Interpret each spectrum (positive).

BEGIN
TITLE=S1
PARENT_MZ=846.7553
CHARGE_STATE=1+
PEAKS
(521.460, 3),
(523.474, 5) <C33H63O4+>,
(547.472, 17) <C35H63O4+>,
(549.488, 33) <C35H65O4+>,
(551.504, 6) <C35H67O4+>,
(573.488, 20) <C37H65O4+>,
(575.504, 22) <C37H67O4+>,
(577.520, 3) <C37H69O4+>,
(601.519, 5) <C39H69O4+>,
(603.538, 2),
(820.518, 2),
(820.743, 43),
(829.729, 4) <C53H97O6+>,
(846.757, 100) <precursor>
END
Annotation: Level 3: TG 50:3 | C53H96O6 | [M+NH4]+. Only the total of carbons and double bonds is known. RT = 10.1 min

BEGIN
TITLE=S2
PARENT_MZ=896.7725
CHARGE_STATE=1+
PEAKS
(239.237, 2),
(293.227, 3) <C22H29+>,
(311.238, 6) <C22H31O+>,
(313.274, 4) <C19H37O3+>,
(551.504, 71) <C35H67O4+>,
(623.505, 37) <C41H67O4+>,
(879.748, 13),
(893.911, 2),
(896.772, 100) <precursor>
END
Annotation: [M+NH4]+ of TG 54:6, C57H98O6 (rule-based lipid annotation). Sum composition; the individual chains are not resolved. RT = 10.2 min

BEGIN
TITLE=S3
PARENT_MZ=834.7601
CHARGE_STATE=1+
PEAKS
(184.072, 19),
(237.221, 1),
(339.288, 1),
(535.471, 13) <C34H63O4+>,
(537.485, 6) <C34H65O4+>,
(547.477, 4),
(549.485, 10) <C35H65O4+>,
(561.489, 11) <C36H65O4+>,
(563.504, 27) <C36H67O4+>,
(575.503, 11) <C37H67O4+>,
(577.516, 6) <C37H69O4+>,
(589.517, 2) <C38H69O4+>,
(817.776, 1),
(834.754, 100) <precursor>
END
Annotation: [M+NH4]+ of TG 49:2, C52H96O6 (rule-based lipid annotation). Sum composition; the individual chains are not resolved. RT = 10.2 min

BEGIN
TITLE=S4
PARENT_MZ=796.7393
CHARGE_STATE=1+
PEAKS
(211.207, 2),
(495.441, 6) <C31H59O4+>,
(523.471, 69) <C33H63O4+>,
(537.486, 4) <C34H65O4+>,
(551.502, 36) <C35H67O4+>,
(579.537, 4) <C37H71O4+>,
(796.741, 100) <precursor>
END
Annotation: triacylglycerol; TG 46:0; C49H94O6; [M+NH4]+. Sum composition; the individual chains are not resolved. RT = 10.3 min

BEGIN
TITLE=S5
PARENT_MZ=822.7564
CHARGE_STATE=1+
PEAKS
(313.274, 1),
(521.454, 2),
(523.472, 19) <C33H63O4+>,
(537.488, 1),
(549.487, 46) <C35H65O4+>,
(551.504, 31) <C35H67O4+>,
(563.502, 1),
(577.518, 11) <C37H69O4+>,
(796.743, 10),
(805.723, 1),
(822.755, 100) <precursor>
END
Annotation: [M+NH4]+ of TG 48:1, C51H96O6 (rule-based lipid annotation). Only the total of carbons and double bonds is known. RT = 10.3 min

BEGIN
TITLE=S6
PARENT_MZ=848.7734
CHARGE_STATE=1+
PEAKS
(523.469, 2) <C33H63O4+>,
(547.473, 1),
(549.489, 23) <C35H65O4+>,
(551.504, 24) <C35H67O4+>,
(575.504, 41) <C37H67O4+>,
(577.519, 14) <C37H69O4+>,
(603.534, 4) <C39H71O4+>,
(822.759, 10),
(831.745, 2),
(848.771, 100) <precursor>
END
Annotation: [M+NH4]+ of TG 50:2, C53H98O6 (rule-based lipid annotation). RT = 10.3 min

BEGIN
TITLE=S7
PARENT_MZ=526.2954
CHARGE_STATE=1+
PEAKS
(88.116, 6),
(89.062, 4),
(117.071, 6),
(117.089, 3),
(119.084, 2),
(129.072, 4),
(131.083, 4),
(133.103, 3),
(203.134, 3),
(385.275, 100) <C25H37O3+>,
(526.296, 46) <precursor>
END
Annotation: Fragments are those of a lysophosphatidylethanolamine. Mass fits LPE 22:6, C27H44NO7P, as [M+H]+. RT = 10.5 min

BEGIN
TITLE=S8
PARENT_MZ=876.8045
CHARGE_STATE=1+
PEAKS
(551.505, 4) <C35H67O4+>,
(575.505, 8) <C37H67O4+>,
(577.519, 71) <C37H69O4+>,
(579.535, 7) <C37H71O4+>,
(603.535, 42) <C39H71O4+>,
(605.551, 3),
(850.791, 1),
(859.778, 3) <C55H103O6+>,
(871.722, 4),
(876.803, 100) <precursor>
END
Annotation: Lipid: TG 52:2 (C55H102O6, [M+NH4]+). Only the total of carbons and double bonds is known. RT = 10.5 min

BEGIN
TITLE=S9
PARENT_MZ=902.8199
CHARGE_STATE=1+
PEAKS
(289.253, 1) <C20H33O+>,
(575.502, 1) <C37H67O4+>,
(577.519, 2) <C37H69O4+>,
(579.535, 10) <C37H71O4+>,
(601.521, 14) <C39H69O4+>,
(603.535, 19) <C39H71O4+>,
(605.549, 6) <C39H73O4+>,
(629.551, 10) <C41H73O4+>,
(843.744, 15) <C54H99O6+>,
(867.779, 1) <C57H103O5+>,
(885.792, 5) <C57H105O6+>,
(887.748, 13),
(887.867, 1),
(902.820, 100) <precursor>
END
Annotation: [M+NH4]+ of TG 54:3, C57H104O6 (rule-based lipid annotation). Only the total of carbons and double bonds is known. RT = 10.6 min

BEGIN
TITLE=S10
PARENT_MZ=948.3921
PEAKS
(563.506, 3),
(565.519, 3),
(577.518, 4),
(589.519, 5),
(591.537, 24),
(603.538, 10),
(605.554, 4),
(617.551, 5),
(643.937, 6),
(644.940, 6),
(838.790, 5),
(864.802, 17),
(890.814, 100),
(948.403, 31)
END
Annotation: Unassigned. RT = 10.7 min

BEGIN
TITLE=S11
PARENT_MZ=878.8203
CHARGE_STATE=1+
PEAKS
(551.503, 3) <C35H67O4+>,
(577.518, 44) <C37H69O4+>,
(579.533, 42) <C37H71O4+>,
(605.550, 38) <C39H73O4+>,
(607.565, 1),
(861.785, 2),
(873.761, 5),
(876.014, 1),
(878.816, 100) <precursor>
END
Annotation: [M+NH4]+ of TG 52:1, C55H104O6 (rule-based lipid annotation). Sum composition; the individual chains are not resolved. RT = 10.8 min

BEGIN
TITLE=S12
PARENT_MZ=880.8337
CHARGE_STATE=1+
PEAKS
(579.535, 53) <C37H71O4+>,
(593.550, 10) <C38H73O4+>,
(601.515, 4),
(607.567, 18) <C39H75O4+>,
(699.498, 2),
(871.775, 100),
(880.834, 99) <precursor>
END
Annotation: triacylglycerol; TG 52:0; C55H106O6; [M+NH4]+. RT = 11.0 min

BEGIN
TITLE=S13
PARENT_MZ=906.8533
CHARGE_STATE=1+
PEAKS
(577.514, 5),
(579.534, 13) <C37H71O4+>,
(605.550, 39) <C39H73O4+>,
(607.566, 17) <C39H75O4+>,
(633.580, 10) <C41H77O4+>,
(871.772, 3),
(880.836, 6) <C55H110NO6+>,
(885.790, 88),
(906.850, 100) <precursor>
END
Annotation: [M+NH4]+ of TG 54:1, C57H108O6 (rule-based lipid annotation). Only the total of carbons and double bonds is known. RT = 11.0 min

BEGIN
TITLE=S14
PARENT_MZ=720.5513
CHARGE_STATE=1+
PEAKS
(302.144, 2),
(367.270, 7),
(384.334, 11),
(579.536, 100) <C37H71O4+>,
(720.555, 65) <precursor>
END
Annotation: PE 34:0, C39H78NO8P, [M+H]+; phosphatidylethanolamine by its class-specific fragments. RT = 11.0 min

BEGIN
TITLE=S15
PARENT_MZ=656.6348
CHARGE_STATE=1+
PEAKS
(147.116, 2),
(369.352, 100) <C27H45+>,
(371.359, 3),
(478.388, 15),
(492.404, 6),
(656.635, 12) <precursor>
END
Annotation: cholesteryl ester; CE 17:0; C44H78O2; [M+NH4]+. RT = 11.1 min

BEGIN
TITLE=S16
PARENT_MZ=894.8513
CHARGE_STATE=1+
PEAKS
(184.073, 1),
(369.353, 1),
(579.537, 33) <C37H71O4+>,
(607.567, 62) <C39H75O4+>,
(661.592, 11),
(734.572, 8),
(894.850, 100) <precursor>
END
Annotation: triacylglycerol; TG 53:0; C56H108O6; [M+NH4]+. RT = 11.1 min

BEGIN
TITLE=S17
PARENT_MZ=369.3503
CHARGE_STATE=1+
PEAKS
(121.099, 5),
(133.101, 7) <C10H13+>,
(135.117, 10) <C10H15+>,
(147.116, 19) <C11H15+>,
(149.131, 8),
(161.132, 17) <C12H17+>,
(163.148, 6) <C12H19+>,
(175.148, 7) <C13H19+>,
(189.161, 6),
(215.187, 6),
(217.194, 6) <C16H25+>,
(259.241, 6) <C19H31+>,
(273.254, 5),
(369.352, 100) <precursor>
END
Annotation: Composition C27H45+; not identified further. Likely class: Steroids and steroid derivatives. (p = 1.00). RT = 18.0 min

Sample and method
Organism or sample type: Mus musculus
Sample: sex: female; genotype: ABCA1/ABCG1 double knockout, RPE specific (Tyrosinase Cre); method: QTOF positive mode; time: 1 year old; material: retinal tissue
Title: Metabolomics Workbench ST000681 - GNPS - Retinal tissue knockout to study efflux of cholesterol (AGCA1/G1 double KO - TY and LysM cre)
